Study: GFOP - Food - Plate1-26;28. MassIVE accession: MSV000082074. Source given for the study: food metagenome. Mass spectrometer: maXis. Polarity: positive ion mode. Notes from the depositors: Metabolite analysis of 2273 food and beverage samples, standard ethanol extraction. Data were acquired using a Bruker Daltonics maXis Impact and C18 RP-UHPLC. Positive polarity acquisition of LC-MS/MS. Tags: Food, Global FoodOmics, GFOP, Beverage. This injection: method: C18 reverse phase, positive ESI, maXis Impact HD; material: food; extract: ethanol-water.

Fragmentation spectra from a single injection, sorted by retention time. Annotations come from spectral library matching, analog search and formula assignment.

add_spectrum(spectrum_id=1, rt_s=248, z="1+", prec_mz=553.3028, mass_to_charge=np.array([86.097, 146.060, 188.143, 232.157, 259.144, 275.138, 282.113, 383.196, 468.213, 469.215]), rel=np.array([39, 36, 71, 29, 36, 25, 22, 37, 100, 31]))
Ion formula C30H41N4O6+; adduct and structure open.
Peaks:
- 468.213 = C25H30N3O6+ (C5H11N lost)
- 383.196 = C22H27N2O4+ (C8H14N2O2 lost)
- 282.113 = C17H16NO3+
- 275.138 = C15H19N2O3+
- 259.144 = C15H19N2O2+
- 232.157 = C14H20N2O+•
- 188.143 = C13H18N+
- 146.060 = C9H8NO+
- 86.097 = C5H12N+

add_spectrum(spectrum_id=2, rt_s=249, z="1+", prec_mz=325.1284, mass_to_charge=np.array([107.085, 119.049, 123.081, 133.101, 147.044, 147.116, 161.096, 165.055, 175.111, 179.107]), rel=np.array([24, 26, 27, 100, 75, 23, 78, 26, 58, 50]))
Likely formula C16H20O7 ([M+H]+, ion C16H21O7+).
Peaks:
- 179.107 = C11H15O2+ (C5H6O5 lost)
- 175.111 = C12H15O+ (C4H6O6 lost)
- 165.055 = C9H9O3+ (C7H12O4 lost)
- 161.096 = C11H13O+ (C5H8O6 lost)
- 147.116 = C11H15+ (C5H6O7 lost)
- 147.044 = C9H7O2+ (C7H14O5 lost)
- 133.101 = C10H13+ (C6H8O7 lost)
- 123.081 = C8H11O+
- 119.049 = C8H7O+
- 107.085 = C8H11+

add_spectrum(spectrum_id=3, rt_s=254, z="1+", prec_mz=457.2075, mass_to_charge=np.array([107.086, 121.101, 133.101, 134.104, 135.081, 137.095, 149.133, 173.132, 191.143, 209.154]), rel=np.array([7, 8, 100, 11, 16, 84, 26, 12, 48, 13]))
Likely formula C22H32O10 ([M+H]+, ion C22H33O10+). Class: Fatty Acyls.
Chance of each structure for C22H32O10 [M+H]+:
- CC1=CC(=O)CC(C)(C)C1C=CC(C)OC1OC(COC(=O)CC(=O)O)C(O)C(O)C1O (in silico): 19%
- none of these: 81%
Peaks:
- 209.154 = C13H21O2+
- 191.143 = C13H19O+
- 173.132 = C13H17+
- 149.133 = C11H17+
- 137.095 = C9H13O+
- 135.081 = C9H11O+
- 133.101 = C10H13+
- 121.101 = C9H13+
- 107.086 = C8H11+

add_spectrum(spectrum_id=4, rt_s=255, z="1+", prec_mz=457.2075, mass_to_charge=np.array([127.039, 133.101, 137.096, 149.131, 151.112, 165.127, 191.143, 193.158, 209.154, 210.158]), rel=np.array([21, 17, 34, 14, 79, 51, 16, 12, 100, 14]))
Ion formula C22H33O10+; adduct and structure open. Class: Fatty Acyls.
Peaks:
- 209.154 = C13H21O2+
- 193.158 = C13H21O+
- 191.143 = C13H19O+
- 165.127 = C11H17O+
- 151.112 = C10H15O+
- 149.131 = C11H17+
- 137.096 = C9H13O+
- 133.101 = C10H13+
- 127.039 = C6H7O3+

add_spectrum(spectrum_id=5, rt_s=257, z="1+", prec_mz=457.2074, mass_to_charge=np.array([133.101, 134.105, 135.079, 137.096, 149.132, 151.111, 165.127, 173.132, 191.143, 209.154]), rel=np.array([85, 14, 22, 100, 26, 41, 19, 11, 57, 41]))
Ion formula C22H33O10+; adduct and structure open.
Peaks:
- 209.154 = C13H21O2+
- 191.143 = C13H19O+
- 173.132 = C13H17+
- 165.127 = C11H17O+
- 151.111 = C10H15O+
- 149.132 = C11H17+
- 137.096 = C9H13O+
- 133.101 = C10H13+

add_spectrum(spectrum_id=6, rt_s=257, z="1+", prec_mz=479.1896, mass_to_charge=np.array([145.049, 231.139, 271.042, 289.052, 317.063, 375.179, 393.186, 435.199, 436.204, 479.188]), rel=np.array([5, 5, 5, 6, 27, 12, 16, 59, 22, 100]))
Likely formula C22H32O10 ([M+Na]+, ion C22H32NaO10+).
Chance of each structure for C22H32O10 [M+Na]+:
- CC1=CC(=O)CC(C)(C)C1C=CC(C)OC1OC(COC(=O)CC(=O)O)C(O)C(O)C1O (in silico): 16%
- none of these: 84%
Peaks:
- 479.188 = C22H32NaO10+ precursor
- 435.199 = C21H32NaO8+ (CO2 lost)
- 393.186 = C19H30NaO7+ (C3H2O3 lost)
- 317.063 = C14H14NaO7+ (C8H18O3 lost)
- 289.052 = C9H14NaO9+ (C13H18O lost)
- 271.042 = C9H12NaO8+
- 145.049 = C6H9O4+

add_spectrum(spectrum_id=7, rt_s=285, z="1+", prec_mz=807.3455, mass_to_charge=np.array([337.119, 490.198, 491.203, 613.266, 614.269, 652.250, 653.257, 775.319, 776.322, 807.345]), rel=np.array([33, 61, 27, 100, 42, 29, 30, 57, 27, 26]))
Likely formula C41H50N4O13 ([M+H]+, ion C41H51N4O13+). Class: Tetrapyrroles and derivatives.
Chance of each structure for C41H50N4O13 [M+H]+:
- C=CC1=C(C)C(Cc2[nH]c(C3c4[nH]c(Cc5[nH]c(C=O)c(C)c5CCOC5OC(CO)C(O)C(O)C5O)c(C)c4C(=O)C3C(=O)OC)c(CCC(=O)O)c2C)NC1=O: 50%
- none of these: 50%
Peaks:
- 807.345 = C41H51N4O13+ precursor
- 775.319 = C40H47N4O12+ (CH4O lost)
- 653.257 = C35H41O12+ (C6H10N4O lost)
- 652.250 = C33H38N3O11+ (C8H13NO2 lost)
- 490.198 = C27H28N3O6+

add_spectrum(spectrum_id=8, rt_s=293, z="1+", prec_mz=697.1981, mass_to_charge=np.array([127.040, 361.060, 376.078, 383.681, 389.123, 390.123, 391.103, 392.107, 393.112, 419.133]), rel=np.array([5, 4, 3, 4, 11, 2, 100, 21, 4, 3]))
Likely formula C31H36O18 ([M+H]+, ion C31H37O18+).
Chance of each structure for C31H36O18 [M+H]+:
- COc1cc(-c2oc3c(OC)c(O)c(OC)c(OC)c3c(=O)c2OC2OC(COC(=O)CC(C)(O)CC(=O)O)C(O)C(O)C2O)ccc1O: 26%
- none of these: 74%
Peaks:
- 391.103 = C19H19O9+
- 389.123 = C20H21O8+

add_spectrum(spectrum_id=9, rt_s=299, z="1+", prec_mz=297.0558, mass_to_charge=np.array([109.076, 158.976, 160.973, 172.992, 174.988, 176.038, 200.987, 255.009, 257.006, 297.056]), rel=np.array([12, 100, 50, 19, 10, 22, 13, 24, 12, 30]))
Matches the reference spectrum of imazalil. Formula C14H14Cl2N2O, ion [M+H]+, structure C=CCOC(Cn1ccnc1)c1ccc(Cl)cc1Cl. (Benzenoids / Benzene and substituted derivatives).
Peaks:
- 297.056 = C14H15Cl2N2O+ precursor
- 255.009 = C11H9Cl2N2O+ (C3H6 lost)
- 200.987 = C9H7Cl2O+ (C5H8N2 lost)
- 176.038 = C11H9Cl+•
- 172.992 = C8H7Cl2+ (C6H8N2O lost)
- 158.976 = C7H5Cl2+ (C7H10N2O lost)
- 109.076 = C6H9N2+ (C8H6Cl2O lost)

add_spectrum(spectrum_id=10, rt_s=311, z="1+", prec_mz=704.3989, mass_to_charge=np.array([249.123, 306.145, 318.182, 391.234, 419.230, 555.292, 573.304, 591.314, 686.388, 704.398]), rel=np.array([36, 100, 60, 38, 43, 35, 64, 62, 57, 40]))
Likely formula C34H53N7O9 ([M+H]+, ion C34H54N7O9+). Class: Carboxylic acids and derivatives.
Peaks:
- 704.398 = C34H54N7O9+ precursor
- 686.388 = C34H52N7O8+ (H2O lost)
- 591.314 = C28H43N6O8+ (C6H11NO lost)
- 555.292 = C28H39N6O6+ (C6H15NO3 lost)
- 391.234 = C20H31N4O4+
- 318.182 = C17H24N3O3+
- 249.123 = C13H17N2O3+

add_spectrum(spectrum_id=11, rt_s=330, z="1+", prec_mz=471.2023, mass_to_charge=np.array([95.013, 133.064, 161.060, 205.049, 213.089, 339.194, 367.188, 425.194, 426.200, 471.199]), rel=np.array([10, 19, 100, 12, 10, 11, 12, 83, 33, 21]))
Limonin, CC1(C)OC2CC(=O)OCC23C1CC(=O)C1(C)C3CCC2(C)C(c3ccoc3)OC(=O)C3OC321 or a close isomer (C26H30O8, [M+H]+).
Chance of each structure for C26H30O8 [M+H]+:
- Limonin, CC1(C)OC2CC(=O)OCC23C1CC(=O)C1(C)C3CCC2(C)C(c3ccoc3)OC(=O)C3OC321: 42%
- none of these: 58%
Peaks:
- 471.199 = C26H31O8+ precursor
- 425.194 = C25H29O6+ (CH2O2 lost)
- 339.194 = C22H27O3+ (C4H4O5 lost)
- 205.049 = C11H9O4+
- 161.060 = C10H9O2+
- 133.064 = C9H9O+
- 95.013 = C5H3O2+

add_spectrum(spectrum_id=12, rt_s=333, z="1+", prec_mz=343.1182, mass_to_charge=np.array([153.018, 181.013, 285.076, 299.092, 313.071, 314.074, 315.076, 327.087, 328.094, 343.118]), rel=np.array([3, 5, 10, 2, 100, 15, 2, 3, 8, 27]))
6-Demethoxytangeretin, C19H18O6, [M+H]+, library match (level 2). SMILES COc1cc(OC)c(OC)c2oc(-c3ccc(OC)cc3)cc(=O)c12.
Peaks:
- 343.118 = C19H19O6+ precursor
- 327.087 = C18H15O6+ (CH4 lost)
- 313.071 = C17H13O6+ (C2H6 lost)
- 299.092 = C17H15O5+ (C2H4O lost)
- 285.076 = C16H13O5+ (C3H6O lost)
- 181.013 = C8H5O5+ (C11H14O lost)
- 153.018 = C7H5O4+ (C12H14O2 lost)

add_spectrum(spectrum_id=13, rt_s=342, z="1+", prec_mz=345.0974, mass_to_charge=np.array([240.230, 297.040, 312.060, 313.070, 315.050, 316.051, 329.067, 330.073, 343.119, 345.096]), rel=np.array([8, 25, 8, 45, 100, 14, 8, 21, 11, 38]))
Likely formula C18H16O7 ([M+H]+, ion C18H17O7+). Class: Flavonoids.
Chance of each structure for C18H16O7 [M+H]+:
- Xanthomicrol, COc1c(OC)c(O)c2c(=O)cc(-c3ccc(O)cc3)oc2c1OC: 30%
- Tenaxin I, COc1c(OC)c(O)c2c(=O)cc(-c3ccccc3O)oc2c1OC: 18%
- none of these: 52%
Peaks:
- 345.096 = C18H17O7+ precursor
- 330.073 = C17H14O7+•
- 315.050 = C16H11O7+ (C2H6 lost)
- 313.070 = C17H13O6+ (CH4O lost)

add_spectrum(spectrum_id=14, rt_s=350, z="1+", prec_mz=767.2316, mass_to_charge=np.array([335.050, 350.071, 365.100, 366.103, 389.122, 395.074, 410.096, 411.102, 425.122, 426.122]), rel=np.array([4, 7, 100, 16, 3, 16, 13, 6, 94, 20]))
Ion formula C40H40NaO14+; adduct and structure open.
Chance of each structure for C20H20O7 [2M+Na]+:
- Tangeritin, COc1ccc(-c2cc(=O)c3c(OC)c(OC)c(OC)c(OC)c3o2)cc1: 17%
- none of these: 83%
Peaks:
- 410.096 = C20H19NaO8+•
- 395.074 = C19H16NaO8+
- 365.100 = C19H18NaO6+

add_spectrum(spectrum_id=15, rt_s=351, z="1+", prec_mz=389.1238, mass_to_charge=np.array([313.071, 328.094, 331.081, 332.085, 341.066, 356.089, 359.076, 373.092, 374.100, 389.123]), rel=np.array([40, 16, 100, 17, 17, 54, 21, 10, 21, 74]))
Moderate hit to Artemetin, COc1ccc(-c2oc3cc(OC)c(OC)c(O)c3c(=O)c2OC)cc1OC; C20H20O8 as [M+H]+. The formula is firmer than the structure.
Peaks:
- 389.123 = C20H21O8+ precursor
- 374.100 = C19H18O8+•
- 373.092 = C19H17O8+ (CH4 lost)
- 359.076 = C18H15O8+ (C2H6 lost)
- 356.089 = C19H16O7+•
- 341.066 = C18H13O7+ (C2H8O lost)
- 331.081 = C17H15O7+ (C3H6O lost)
- 328.094 = C18H16O6+•
- 313.071 = C17H13O6+ (C3H8O2 lost)

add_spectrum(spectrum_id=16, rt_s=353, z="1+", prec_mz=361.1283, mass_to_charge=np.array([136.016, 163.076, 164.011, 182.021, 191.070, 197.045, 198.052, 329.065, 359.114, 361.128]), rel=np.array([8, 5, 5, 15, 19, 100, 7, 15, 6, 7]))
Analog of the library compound (COc1ccc(C=CC(=O)c2ccc(OC)cc2OC)c(OC)c1); mass difference +31.9898, +O2. 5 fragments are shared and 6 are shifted. Formula C19H20O7, [M+H]+. Treat the relationship as a lead only.
Peaks:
- 361.128 = C19H21O7+ precursor
- 197.045 = C9H9O5+ (C10H12O2 lost)
- 191.070 = C11H11O3+ (C8H10O4 lost)
- 182.021 = C8H6O5+•
- 163.076 = C10H11O2+ (C9H10O5 lost)

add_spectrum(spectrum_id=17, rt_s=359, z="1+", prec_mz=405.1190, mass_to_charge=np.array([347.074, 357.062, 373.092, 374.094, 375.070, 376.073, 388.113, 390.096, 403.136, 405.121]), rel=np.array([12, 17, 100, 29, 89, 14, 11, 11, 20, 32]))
Likely formula C20H20O9 ([M+H]+, ion C20H21O9+). Class: Flavonoids.
Peaks:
- 405.121 = C20H21O9+ precursor
- 388.113 = C20H20O8+•
- 375.070 = C18H15O9+ (C2H6 lost)
- 373.092 = C19H17O8+ (CH4O lost)

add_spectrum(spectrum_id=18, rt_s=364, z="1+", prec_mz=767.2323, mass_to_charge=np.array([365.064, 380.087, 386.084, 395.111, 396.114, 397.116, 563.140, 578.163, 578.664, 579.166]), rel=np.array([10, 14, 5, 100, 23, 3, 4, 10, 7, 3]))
Ion formula C40H40NaO14+; adduct and structure open. Class: Flavonoids.
Peaks:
- 563.140 = C26H27O14+
- 380.087 = C19H17NaO7+•

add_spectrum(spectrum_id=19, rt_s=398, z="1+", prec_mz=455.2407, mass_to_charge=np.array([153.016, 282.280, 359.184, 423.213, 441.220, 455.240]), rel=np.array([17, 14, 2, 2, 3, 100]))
Ion formula C25H36NaO6+; adduct and structure open.
Peaks:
- 455.240 = C25H36NaO6+ precursor
- 423.213 = C24H32NaO5+ (CH4O lost)
- 153.016 = C5H6NaO4+

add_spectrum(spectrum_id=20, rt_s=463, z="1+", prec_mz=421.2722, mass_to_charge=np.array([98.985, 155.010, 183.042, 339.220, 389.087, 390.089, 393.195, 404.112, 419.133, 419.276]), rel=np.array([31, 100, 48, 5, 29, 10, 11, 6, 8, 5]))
Ion formula C21H42O6P+; adduct and structure open. This ion alone may not settle the call.
Peaks:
- 183.042 = C5H12O5P+
- 155.010 = C3H8O5P+
- 98.985 = H4O4P+

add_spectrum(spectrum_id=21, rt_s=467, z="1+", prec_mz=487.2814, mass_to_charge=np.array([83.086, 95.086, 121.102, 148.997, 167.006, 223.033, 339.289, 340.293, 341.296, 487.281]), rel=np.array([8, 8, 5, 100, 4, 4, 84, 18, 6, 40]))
Likely formula C23H45O7P ([M+Na]+, ion C23H45NaO7P+). Class: Glycerophospholipids.
Chance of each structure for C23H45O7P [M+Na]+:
- CCCCCCCCC=CCCCCCCCC(=O)OCC(O)COP(=O)(O)OCC: 45%
- CCCCCCCCC=CCCCCCCCC(=O)OCC(O)COP(=O)(OC)OC: 25%
- none of these: 30%
Peaks:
- 487.281 = C23H45NaO7P+ precursor
- 339.289 = C21H39O3+ (C2H6NaO4P lost)
- 223.033 = C5H13NaO6P+
- 148.997 = C2H7NaO4P+
- 121.102 = C9H13+
- 95.086 = C7H11+
- 83.086 = C6H11+

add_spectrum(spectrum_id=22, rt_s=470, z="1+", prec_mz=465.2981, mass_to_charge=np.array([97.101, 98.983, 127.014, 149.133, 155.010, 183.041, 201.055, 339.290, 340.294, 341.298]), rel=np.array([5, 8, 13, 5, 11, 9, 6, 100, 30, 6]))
Likely formula C23H45O7P ([M+H]+, ion C23H46O7P+). Class: Glycerophospholipids.
Chance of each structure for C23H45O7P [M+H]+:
- CCCCCCCCC=CCCCCCCCC(=O)OCC(O)COP(=O)(O)OCC: 48%
- CCCCCCCCC=CCCCCCCCC(=O)OCC(O)COP(=O)(OC)OC: 19%
- none of these: 33%
Peaks:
- 339.290 = C21H39O3+ (C2H7O4P lost)
- 183.041 = C5H12O5P+
- 155.010 = C3H8O5P+
- 149.133 = C11H17+
- 98.983 = H4O4P+
- 97.101 = C7H13+

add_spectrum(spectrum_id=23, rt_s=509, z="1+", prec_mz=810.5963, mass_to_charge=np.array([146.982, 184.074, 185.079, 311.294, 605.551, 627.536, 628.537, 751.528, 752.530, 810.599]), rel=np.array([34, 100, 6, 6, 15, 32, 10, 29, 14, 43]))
Ion formula C44H86NNaO8P+; adduct and structure open. Class: Glycerophospholipids.
Peaks:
- 810.599 = C44H86NNaO8P+ precursor
- 627.536 = C41H71O4+ (C3H15NNaO4P lost)
- 605.551 = C39H73O4+
- 311.294 = C20H39O2+
- 146.982 = C2H5NaO4P+

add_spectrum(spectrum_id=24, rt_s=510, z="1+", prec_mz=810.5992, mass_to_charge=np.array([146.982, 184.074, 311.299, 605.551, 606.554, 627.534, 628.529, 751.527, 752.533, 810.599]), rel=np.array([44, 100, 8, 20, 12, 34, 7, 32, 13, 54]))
Ion formula C44H86NNaO8P+; adduct and structure open.
Peaks:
- 810.599 = C44H86NNaO8P+ precursor
- 751.527 = C41H77NaO8P+ (C3H9N lost)
- 628.529 = C38H71NNaO4+ (C6H15O4P lost)
- 605.551 = C39H73O4+
- 146.982 = C2H5NaO4P+

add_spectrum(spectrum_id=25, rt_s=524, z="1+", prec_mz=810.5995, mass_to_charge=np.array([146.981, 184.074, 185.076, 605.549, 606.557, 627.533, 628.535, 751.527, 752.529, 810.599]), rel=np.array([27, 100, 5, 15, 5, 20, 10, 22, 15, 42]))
Ion formula C44H86NNaO8P+; adduct and structure open. Class: Glycerophospholipids.
Peaks:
- 810.599 = C44H86NNaO8P+ precursor
- 751.527 = C41H77NaO8P+ (C3H9N lost)
- 146.981 = C2H5NaO4P+

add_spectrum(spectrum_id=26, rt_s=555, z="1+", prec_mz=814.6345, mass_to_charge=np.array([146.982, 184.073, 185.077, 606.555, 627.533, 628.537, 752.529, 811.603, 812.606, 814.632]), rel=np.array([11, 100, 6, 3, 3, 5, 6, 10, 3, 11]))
Likely formula C46H88NO8P ([M+H]+, ion C46H89NO8P+). Class: Glycerophospholipids.
Peaks:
- 814.632 = C46H89NO8P+ precursor
- 184.073 = C5H15NO4P+

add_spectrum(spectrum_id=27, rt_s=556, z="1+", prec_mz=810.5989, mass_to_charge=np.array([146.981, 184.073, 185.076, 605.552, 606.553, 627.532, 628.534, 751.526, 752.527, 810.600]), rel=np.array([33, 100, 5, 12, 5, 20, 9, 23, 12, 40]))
Ion formula C44H86NNaO8P+; adduct and structure open.
Peaks:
- 810.600 = C44H86NNaO8P+ precursor
- 751.526 = C41H77NaO8P+ (C3H9N lost)
- 146.981 = C2H5NaO4P+

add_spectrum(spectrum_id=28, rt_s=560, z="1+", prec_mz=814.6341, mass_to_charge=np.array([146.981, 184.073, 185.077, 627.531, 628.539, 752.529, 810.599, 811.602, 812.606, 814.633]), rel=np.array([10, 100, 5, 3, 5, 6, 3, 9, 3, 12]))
Likely formula C46H88NO8P ([M+H]+, ion C46H89NO8P+). Class: Glycerophospholipids.
Peaks:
- 814.633 = C46H89NO8P+ precursor
- 184.073 = C5H15NO4P+

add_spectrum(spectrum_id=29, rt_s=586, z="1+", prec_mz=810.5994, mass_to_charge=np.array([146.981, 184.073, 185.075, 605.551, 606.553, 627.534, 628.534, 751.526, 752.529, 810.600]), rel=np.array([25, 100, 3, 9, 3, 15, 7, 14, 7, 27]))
Ion formula C44H86NNaO8P+; adduct and structure open. Class: Glycerophospholipids.
Peaks:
- 810.600 = C44H86NNaO8P+ precursor
- 751.526 = C41H77NaO8P+ (C3H9N lost)
- 605.551 = C39H73O4+
- 146.981 = C2H5NaO4P+

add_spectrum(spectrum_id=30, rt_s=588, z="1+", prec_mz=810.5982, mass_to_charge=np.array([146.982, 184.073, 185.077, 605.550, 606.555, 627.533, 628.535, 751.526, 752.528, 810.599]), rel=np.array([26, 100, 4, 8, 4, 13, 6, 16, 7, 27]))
Ion formula C44H86NNaO8P+; adduct and structure open. Class: Glycerophospholipids.
Peaks:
- 810.599 = C44H86NNaO8P+ precursor
- 751.526 = C41H77NaO8P+ (C3H9N lost)
- 605.550 = C39H73O4+
- 146.982 = C2H5NaO4P+

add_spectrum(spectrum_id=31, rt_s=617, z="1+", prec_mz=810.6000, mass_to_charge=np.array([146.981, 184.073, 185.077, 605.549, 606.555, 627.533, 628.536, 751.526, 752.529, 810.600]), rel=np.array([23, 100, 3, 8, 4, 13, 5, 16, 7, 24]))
Ion formula C44H86NNaO8P+; adduct and structure open.
Peaks:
- 810.600 = C44H86NNaO8P+ precursor
- 751.526 = C41H77NaO8P+ (C3H9N lost)
- 146.981 = C2H5NaO4P+

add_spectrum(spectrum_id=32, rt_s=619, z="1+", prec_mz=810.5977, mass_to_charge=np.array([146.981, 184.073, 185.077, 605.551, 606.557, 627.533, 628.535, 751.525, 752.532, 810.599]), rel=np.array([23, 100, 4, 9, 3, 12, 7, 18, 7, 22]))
Ion formula C44H86NNaO8P+; adduct and structure open. Class: Glycerophospholipids.
Peaks:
- 810.599 = C44H86NNaO8P+ precursor
- 751.525 = C41H77NaO8P+ (C3H9N lost)
- 605.551 = C39H73O4+
- 146.981 = C2H5NaO4P+

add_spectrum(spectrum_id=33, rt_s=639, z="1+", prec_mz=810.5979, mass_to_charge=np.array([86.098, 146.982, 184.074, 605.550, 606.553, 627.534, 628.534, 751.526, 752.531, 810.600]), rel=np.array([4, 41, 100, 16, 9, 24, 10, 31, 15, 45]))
Ion formula C44H86NNaO8P+; adduct and structure open. Class: Glycerophospholipids.
Peaks:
- 810.600 = C44H86NNaO8P+ precursor
- 751.526 = C41H77NaO8P+ (C3H9N lost)
- 146.982 = C2H5NaO4P+

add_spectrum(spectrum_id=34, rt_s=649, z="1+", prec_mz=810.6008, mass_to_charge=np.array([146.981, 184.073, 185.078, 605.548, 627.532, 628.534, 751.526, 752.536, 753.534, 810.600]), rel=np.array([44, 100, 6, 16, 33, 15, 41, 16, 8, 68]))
Ion formula C44H86NNaO8P+; adduct and structure open. Class: Glycerophospholipids.
Peaks:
- 810.600 = C44H86NNaO8P+ precursor
- 751.526 = C41H77NaO8P+ (C3H9N lost)
- 146.981 = C2H5NaO4P+

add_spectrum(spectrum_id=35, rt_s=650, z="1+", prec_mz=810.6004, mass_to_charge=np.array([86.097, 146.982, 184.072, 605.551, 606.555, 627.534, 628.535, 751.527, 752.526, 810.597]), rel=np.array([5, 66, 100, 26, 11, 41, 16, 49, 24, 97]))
Ion formula C44H86NNaO8P+; adduct and structure open.
Peaks:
- 810.597 = C44H86NNaO8P+ precursor
- 751.527 = C41H77NaO8P+ (C3H9N lost)
- 605.551 = C39H73O4+
- 146.982 = C2H5NaO4P+
- 86.097 = C5H12N+

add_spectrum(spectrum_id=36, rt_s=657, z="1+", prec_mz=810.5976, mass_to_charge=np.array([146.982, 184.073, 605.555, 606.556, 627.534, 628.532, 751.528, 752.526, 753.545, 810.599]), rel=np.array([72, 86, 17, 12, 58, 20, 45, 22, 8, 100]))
Ion formula C44H86NNaO8P+; adduct and structure open. Class: Glycerophospholipids.
Peaks:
- 605.555 = C42H71NO+•
- 146.982 = C2H5NaO4P+

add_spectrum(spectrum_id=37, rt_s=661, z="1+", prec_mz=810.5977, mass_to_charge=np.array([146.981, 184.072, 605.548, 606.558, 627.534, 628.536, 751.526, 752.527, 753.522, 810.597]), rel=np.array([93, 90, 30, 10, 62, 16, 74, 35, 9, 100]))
Ion formula C44H86NNaO8P+; adduct and structure open.
Peaks:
- 810.597 = C44H86NNaO8P+ precursor
- 751.526 = C41H77NaO8P+ (C3H9N lost)
- 184.072 = C9H12O4+•
- 146.981 = C2H5NaO4P+

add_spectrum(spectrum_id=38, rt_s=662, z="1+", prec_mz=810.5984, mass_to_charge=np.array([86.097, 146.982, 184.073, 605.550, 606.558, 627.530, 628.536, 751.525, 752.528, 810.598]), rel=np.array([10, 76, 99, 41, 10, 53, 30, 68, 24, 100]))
Ion formula C44H86NNaO8P+; adduct and structure open.
Peaks:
- 810.598 = C44H86NNaO8P+ precursor
- 751.525 = C41H77NaO8P+ (C3H9N lost)
- 627.530 = C39H72NaO4+ (C5H14NO4P lost)
- 146.982 = C2H5NaO4P+
- 86.097 = C5H12N+

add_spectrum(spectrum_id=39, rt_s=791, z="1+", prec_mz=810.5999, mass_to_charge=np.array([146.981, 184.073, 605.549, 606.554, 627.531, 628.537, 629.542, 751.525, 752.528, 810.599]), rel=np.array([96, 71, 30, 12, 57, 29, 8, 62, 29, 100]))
Ion formula C44H86NNaO8P+; adduct and structure open. Class: Glycerophospholipids.
Peaks:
- 810.599 = C44H86NNaO8P+ precursor
- 751.525 = C41H77NaO8P+ (C3H9N lost)
- 628.537 = C35H76NNaO4P+ (C9H10O4 lost)
- 627.531 = C39H72NaO4+ (C5H14NO4P lost)
- 146.981 = C2H5NaO4P+
